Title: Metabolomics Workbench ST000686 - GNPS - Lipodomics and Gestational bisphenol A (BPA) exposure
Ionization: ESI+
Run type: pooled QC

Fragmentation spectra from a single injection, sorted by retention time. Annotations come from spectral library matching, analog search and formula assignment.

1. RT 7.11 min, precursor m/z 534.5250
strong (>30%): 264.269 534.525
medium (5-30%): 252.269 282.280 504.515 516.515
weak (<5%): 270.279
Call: The ion is C35H68NO2+. Likely class: Sphingolipids. (p = 1.00).
Peak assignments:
- 534.525: C35H68NO2+ (precursor)
- 516.515: C35H66NO+ (loss of H2O)
- 504.515: C34H66NO+ (loss of CH2O)
- 282.280: C18H36NO+
- 264.269: C18H34N+
- 252.269: C17H34N+

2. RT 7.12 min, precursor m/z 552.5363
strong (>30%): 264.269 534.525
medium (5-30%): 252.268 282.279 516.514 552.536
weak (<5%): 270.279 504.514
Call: Head-group and chain ions give ceramide: Cer 18:1;O2/17:0, C35H69NO3, [M+H]+.
Peak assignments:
- 552.536: C35H70NO3+ (precursor)
- 534.525: C35H68NO2+ (loss of H2O)
- 516.514: C35H66NO+ (loss of 2 H2O)
- 504.514: C34H66NO+ (loss of CH4O2)
- 282.279: C18H36NO+
- 264.269: C18H34N+
- 252.268: C17H34N+

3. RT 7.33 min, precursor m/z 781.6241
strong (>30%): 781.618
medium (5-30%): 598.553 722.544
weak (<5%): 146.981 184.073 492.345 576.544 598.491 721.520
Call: Likely formula C43H87N2O6P ([M+Na]+, ion C43H87N2NaO6P+). Likely class: Sphingolipids. (p = 0.91).
Peak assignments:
- 781.618: C43H87N2NaO6P+ (precursor)
- 722.544: C40H78NNaO6P+ (loss of C3H9N)

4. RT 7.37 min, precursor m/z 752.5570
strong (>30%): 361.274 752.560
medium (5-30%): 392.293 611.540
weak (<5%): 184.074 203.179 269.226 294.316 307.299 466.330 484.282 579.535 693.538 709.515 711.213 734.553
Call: [M+H]+ of PE O-38:5, C43H78NO7P. (p = 0.98).
Peak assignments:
- 752.560: C43H79NO7P+ (precursor)
- 734.553: C43H77NO6P+ (loss of H2O)
- 709.515: C41H74O7P+ (loss of C2H5N)
- 611.540: C41H71O3+
- 579.535: C37H71O4+
- 484.282: C25H43NO6P+
- 361.274: C23H37O3+
- 294.316: C20H40N+
- 203.179: C15H23+

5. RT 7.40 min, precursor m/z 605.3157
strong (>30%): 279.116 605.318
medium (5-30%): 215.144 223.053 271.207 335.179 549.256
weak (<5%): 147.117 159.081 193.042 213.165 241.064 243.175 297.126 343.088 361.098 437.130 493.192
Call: C33H50O6P2, [M+H]+: Bis (2,4-di-tert-butylphenyl) pentaerythritol diphosphite or an isomer (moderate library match). CC(C)(C)c1ccc(OP2OCC3(CO2)COP(Oc2ccc(C(C)(C)C)cc2C(C)(C)C)OC3)c(C(C)(C)C)c1.
Peak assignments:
- 605.318: C33H51O6P2+ (precursor)
- 335.179: C19H28O3P+
- 271.207: C19H27O+
- 243.175: C17H23O+
- 215.144: C15H19O+
- 213.165: C16H21+
- 159.081: C11H11O+

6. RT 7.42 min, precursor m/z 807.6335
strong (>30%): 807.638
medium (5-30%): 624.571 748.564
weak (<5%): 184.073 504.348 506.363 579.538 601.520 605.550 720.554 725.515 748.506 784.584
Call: [M+Na]+ of SM 40:2;O2, C45H89N2O6P. (p = 0.97).
Peak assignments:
- 807.638: C45H89N2NaO6P+ (precursor)
- 748.564: C42H80NNaO6P+ (loss of C3H9N)
- 506.363: C26H53NO6P+
- 504.348: C26H51NO6P+

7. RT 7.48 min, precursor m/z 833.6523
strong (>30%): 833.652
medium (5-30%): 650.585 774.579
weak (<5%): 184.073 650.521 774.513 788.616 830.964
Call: [M+Na]+ of SM 42:3;O2, C47H91N2O6P. (p = 0.96).
Peak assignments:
- 833.652: C47H91N2NaO6P+ (precursor)
- 774.579: C44H82NNaO6P+ (loss of C3H9N)

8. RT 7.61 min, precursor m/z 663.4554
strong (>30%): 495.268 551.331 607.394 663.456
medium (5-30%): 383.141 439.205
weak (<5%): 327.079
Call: [M+H]+ of Tris(2,4-di-tert-butylphenyl)phosphate (C42H63O4P); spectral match. CC(C)(C)c1ccc(OP(=O)(Oc2ccc(C(C)(C)C)cc2C(C)(C)C)Oc2ccc(C(C)(C)C)cc2C(C)(C)C)c(C(C)(C)C)c1.
Peak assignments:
- 663.456: C42H64O4P+ (precursor)
- 607.394: C38H56O4P+ (loss of C4H8)
- 551.331: C34H48O4P+
- 495.268: C30H40O4P+
- 439.205: C26H32O4P+
- 383.141: C22H24O4P+

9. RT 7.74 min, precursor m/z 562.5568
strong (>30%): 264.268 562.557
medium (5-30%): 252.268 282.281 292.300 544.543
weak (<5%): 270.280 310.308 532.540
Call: Head-group and chain ions give ceramide: Cer 18:1;O2/19:0, C37H73NO3, [M+H-H2O]+.
Peak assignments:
- 562.557: C37H72NO2+ (precursor)
- 544.543: C37H70NO+ (loss of H2O)
- 310.308: C20H40NO+
- 292.300: C20H38N+
- 282.281: C18H36NO+
- 264.268: C18H34N+
- 252.268: C17H34N+

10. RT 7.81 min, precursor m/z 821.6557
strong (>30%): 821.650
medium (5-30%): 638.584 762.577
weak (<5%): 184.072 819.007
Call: Likely formula C46H91N2O6P ([M+Na]+, ion C46H91N2NaO6P+). (p = 0.99).
Peak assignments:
- 821.650: C46H91N2NaO6P+ (precursor)
- 762.577: C43H82NNaO6P+ (loss of C3H9N)

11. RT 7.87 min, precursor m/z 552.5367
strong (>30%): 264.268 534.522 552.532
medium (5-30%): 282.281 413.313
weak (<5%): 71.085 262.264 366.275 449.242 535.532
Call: Lipid: Cer 18:1;O2/17:0 (C35H69NO3, [M+H]+).
Peak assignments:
- 552.532: C35H70NO3+ (precursor)
- 534.522: C35H68NO2+ (loss of H2O)
- 282.281: C18H36NO+
- 264.268: C18H34N+

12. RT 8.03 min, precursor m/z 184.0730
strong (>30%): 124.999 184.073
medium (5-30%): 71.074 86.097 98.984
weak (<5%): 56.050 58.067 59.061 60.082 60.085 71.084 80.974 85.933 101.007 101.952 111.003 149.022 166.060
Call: The ion is C5H15NO4P+. (p = 1.00).
Peak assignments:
- 184.073: C5H15NO4P+ (precursor)
- 124.999: C2H6O4P+ (loss of C3H9N)
- 98.984: H4O4P+ (loss of C5H11N)
- 86.097: C5H12N+ (loss of H3PO4)
- 80.974: H2O3P+
- 60.082: C3H10N+
- 56.050: C3H6N+

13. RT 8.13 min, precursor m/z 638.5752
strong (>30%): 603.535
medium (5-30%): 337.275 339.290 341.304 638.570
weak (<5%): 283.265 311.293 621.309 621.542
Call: diacylglycerol; DG 36:2; C39H72O5; [M+NH4]+.
Peak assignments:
- 638.570: C39H76NO5+ (precursor)
- 603.535: C39H71O4+ (loss of H2O + NH3)
- 341.304: C21H41O3+
- 339.290: C21H39O3+
- 337.275: C21H37O3+
- 311.293: C20H39O2+

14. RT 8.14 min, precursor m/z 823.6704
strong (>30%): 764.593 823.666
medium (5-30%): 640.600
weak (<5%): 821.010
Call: [M+Na]+ of SM 41:1;O2, C46H93N2O6P. (p = 0.95).
Peak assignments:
- 823.666: C46H93N2NaO6P+ (precursor)
- 764.593: C43H84NNaO6P+ (loss of C3H9N)

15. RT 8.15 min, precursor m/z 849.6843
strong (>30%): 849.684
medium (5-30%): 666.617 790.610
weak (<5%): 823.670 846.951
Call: [M+Na]+ of SM 43:2;O2, C48H95N2O6P. (p = 0.99).
Peak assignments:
- 849.684: C48H95N2NaO6P+ (precursor)
- 790.610: C45H86NNaO6P+ (loss of C3H9N)

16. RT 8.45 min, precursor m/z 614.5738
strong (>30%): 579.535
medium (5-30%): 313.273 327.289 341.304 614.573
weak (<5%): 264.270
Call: Tentative composition C37H76NO5+.
Peak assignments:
- 614.573: C37H76NO5+ (precursor)
- 579.535: C37H71O4+ (loss of H2O + NH3)
- 341.304: C21H41O3+
- 327.289: C20H39O3+
- 313.273: C19H37O3+

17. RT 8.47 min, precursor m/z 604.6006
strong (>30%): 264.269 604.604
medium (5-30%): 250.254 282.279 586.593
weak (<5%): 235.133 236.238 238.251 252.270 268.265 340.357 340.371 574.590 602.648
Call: Level 3: Cer 18:1;O2/22:0 | C40H79NO3 | [M+H-H2O]+.
Peak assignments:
- 604.604: C40H78NO2+ (precursor)
- 586.593: C40H76NO+ (loss of H2O)
- 574.590: C39H76NO+ (loss of CH2O)
- 340.357: C22H46NO+
- 282.279: C18H36NO+
- 268.265: C17H34NO+
- 264.269: C18H34N+
- 252.270: C17H34N+
- 250.254: C17H32N+
- 238.251: C16H32N+

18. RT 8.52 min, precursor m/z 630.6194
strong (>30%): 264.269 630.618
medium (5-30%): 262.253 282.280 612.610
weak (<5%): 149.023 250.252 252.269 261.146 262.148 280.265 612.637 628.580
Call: Level 3: Cer 18:1;O2/24:1 | C42H81NO3 | [M+H-H2O]+.
Peak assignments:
- 630.618: C42H80NO2+ (precursor)
- 612.610: C42H78NO+ (loss of H2O)
- 282.280: C18H36NO+
- 264.269: C18H34N+
- 262.253: C18H32N+
- 252.269: C17H34N+
- 250.252: C17H32N+

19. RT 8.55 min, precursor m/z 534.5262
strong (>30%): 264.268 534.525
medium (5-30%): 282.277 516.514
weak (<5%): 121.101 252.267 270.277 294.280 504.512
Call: Fragments are those of a ceramide. Mass fits Cer 18:1;O2/17:0, C35H69NO3, as [M+H-H2O]+.
Peak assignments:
- 534.525: C35H68NO2+ (precursor)
- 516.514: C35H66NO+ (loss of H2O)
- 282.277: C18H36NO+
- 270.277: C17H36NO+
- 264.268: C18H34N+
- 252.267: C17H34N+

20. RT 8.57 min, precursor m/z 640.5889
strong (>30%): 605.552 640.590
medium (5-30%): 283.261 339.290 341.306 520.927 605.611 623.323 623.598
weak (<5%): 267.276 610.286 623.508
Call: diacylglycerol; DG 18:0_18:1; C39H74O5; [M+NH4]+.
Peak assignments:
- 640.590: C39H78NO5+ (precursor)
- 605.552: C39H73O4+ (loss of H2O + NH3)
- 341.306: C21H41O3+
- 339.290: C21H39O3+
- 283.261: C18H35O2+

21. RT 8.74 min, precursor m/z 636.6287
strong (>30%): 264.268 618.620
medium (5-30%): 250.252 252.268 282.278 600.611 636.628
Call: Cer 18:1;O2/23:0, C41H81NO3, [M+H]+; ceramide by its class-specific fragments.
Peak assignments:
- 636.628: C41H82NO3+ (precursor)
- 618.620: C41H80NO2+ (loss of H2O)
- 600.611: C41H78NO+ (loss of 2 H2O)
- 282.278: C18H36NO+
- 264.268: C18H34N+
- 252.268: C17H34N+
- 250.252: C17H32N+

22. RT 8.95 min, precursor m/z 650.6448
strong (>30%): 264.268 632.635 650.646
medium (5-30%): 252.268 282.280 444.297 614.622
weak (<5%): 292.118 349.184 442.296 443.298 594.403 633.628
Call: [M+H]+ of Cer 18:1;O2/24:0, C42H83NO3 (rule-based lipid annotation). Double-bond positions are not determined.
Peak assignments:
- 650.646: C42H84NO3+ (precursor)
- 632.635: C42H82NO2+ (loss of H2O)
- 614.622: C42H80NO+ (loss of 2 H2O)
- 282.280: C18H36NO+
- 264.268: C18H34N+
- 252.268: C17H34N+

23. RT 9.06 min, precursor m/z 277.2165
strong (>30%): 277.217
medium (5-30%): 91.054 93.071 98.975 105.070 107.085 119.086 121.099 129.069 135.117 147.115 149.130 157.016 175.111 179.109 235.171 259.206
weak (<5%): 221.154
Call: The ion is C18H29O2+. Likely class: Fatty Acyls. (p = 1.00).
Peak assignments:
- 277.217: C18H29O2+ (precursor)
- 259.206: C18H27O+ (loss of H2O)
- 235.171: C15H23O2+ (loss of C3H6)
- 221.154: C14H21O2+ (loss of C4H8)
- 175.111: C12H15O+
- 147.115: C11H15+
- 135.117: C10H15+
- 129.069: C10H9+
- 119.086: C9H11+
- 107.085: C8H11+
- 105.070: C8H9+
- 93.071: C7H9+
- 91.054: C7H7+

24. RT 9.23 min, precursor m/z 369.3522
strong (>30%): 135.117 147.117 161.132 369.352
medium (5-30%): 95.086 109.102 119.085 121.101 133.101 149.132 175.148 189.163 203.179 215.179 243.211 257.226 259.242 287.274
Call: The ion is C27H45+. Likely class: Steroids and steroid derivatives. (p = 1.00).
Peak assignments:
- 369.352: C27H45+ (precursor)
- 287.274: C21H35+ (loss of C6H10)
- 259.242: C19H31+
- 257.226: C19H29+
- 243.211: C18H27+
- 215.179: C16H23+
- 203.179: C15H23+
- 189.163: C14H21+
- 175.148: C13H19+
- 161.132: C12H17+
- 149.132: C11H17+
- 147.117: C11H15+
- 135.117: C10H15+
- 133.101: C10H13+
- 121.101: C9H13+
- 119.085: C9H11+
- 109.102: C8H13+
- 95.086: C7H11+

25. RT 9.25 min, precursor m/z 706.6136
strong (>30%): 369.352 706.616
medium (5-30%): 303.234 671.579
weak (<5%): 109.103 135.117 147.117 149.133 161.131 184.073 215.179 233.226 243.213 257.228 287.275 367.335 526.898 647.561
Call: [M+NH4]+ of CE 20:4;O, C47H76O3. (p = 0.96).
Peak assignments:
- 706.616: C47H80NO3+ (precursor)
- 671.579: C47H75O2+ (loss of H2O + NH3)
- 369.352: C27H45+
- 303.234: C20H31O2+
- 147.117: C11H15+

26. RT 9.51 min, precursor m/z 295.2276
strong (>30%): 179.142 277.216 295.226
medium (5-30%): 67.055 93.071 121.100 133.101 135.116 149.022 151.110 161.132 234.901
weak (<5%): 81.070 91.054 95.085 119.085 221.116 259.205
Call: Likely formula C18H30O3 ([M+H]+, ion C18H31O3+). (p = 0.71).
Peak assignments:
- 295.226: C18H31O3+ (precursor)
- 277.216: C18H29O2+ (loss of H2O)
- 259.205: C18H27O+ (loss of 2 H2O)
- 179.142: C12H19O+
- 161.132: C12H17+
- 135.116: C10H15+
- 133.101: C10H13+
- 121.100: C9H13+
- 119.085: C9H11+
- 95.085: C7H11+
- 93.071: C7H9+
- 91.054: C7H7+
- 81.070: C6H9+
- 67.055: C5H7+

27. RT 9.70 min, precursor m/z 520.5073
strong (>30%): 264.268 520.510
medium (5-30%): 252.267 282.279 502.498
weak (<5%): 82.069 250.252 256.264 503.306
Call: Head-group and chain ions give ceramide: Cer 18:1;O2/16:0, C34H67NO3, [M+H-H2O]+. Double-bond positions are not determined.
Peak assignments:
- 520.510: C34H66NO2+ (precursor)
- 502.498: C34H64NO+ (loss of H2O)
- 282.279: C18H36NO+
- 264.268: C18H34N+
- 256.264: C16H34NO+
- 252.267: C17H34N+

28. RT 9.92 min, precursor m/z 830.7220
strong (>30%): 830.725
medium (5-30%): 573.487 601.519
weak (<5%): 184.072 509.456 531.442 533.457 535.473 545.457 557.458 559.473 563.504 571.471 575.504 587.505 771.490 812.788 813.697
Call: Lipid: TG 49:4 (C52H92O6, [M+NH4]+). Only the total of carbons and double bonds is known.
Peak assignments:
- 830.725: C52H96NO6+ (precursor)
- 813.697: C52H93O6+ (loss of NH3)
- 601.519: C39H69O4+
- 587.505: C38H67O4+
- 575.504: C37H67O4+
- 573.487: C37H65O4+
- 571.471: C37H63O4+
- 563.504: C36H67O4+
- 559.473: C36H63O4+
- 557.458: C36H61O4+
- 545.457: C35H61O4+
- 535.473: C34H63O4+
- 533.457: C34H61O4+
- 531.442: C34H59O4+
- 509.456: C32H61O4+

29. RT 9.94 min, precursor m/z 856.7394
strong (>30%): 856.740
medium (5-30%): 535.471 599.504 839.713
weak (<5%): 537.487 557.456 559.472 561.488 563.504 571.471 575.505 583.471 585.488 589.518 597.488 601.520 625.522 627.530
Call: triacylglycerol; TG 51:5; C54H94O6; [M+NH4]+. Only the total of carbons and double bonds is known.
Peak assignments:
- 856.740: C54H98NO6+ (precursor)
- 839.713: C54H95O6+ (loss of NH3)
- 627.530: C41H71O4+
- 625.522: C41H69O4+
- 601.520: C39H69O4+
- 599.504: C39H67O4+
- 597.488: C39H65O4+
- 589.518: C38H69O4+
- 585.488: C38H65O4+
- 583.471: C38H63O4+
- 575.505: C37H67O4+
- 571.471: C37H63O4+
- 563.504: C36H67O4+
- 561.488: C36H65O4+
- 559.472: C36H63O4+
- 557.456: C36H61O4+
- 537.487: C34H65O4+
- 535.471: C34H63O4+
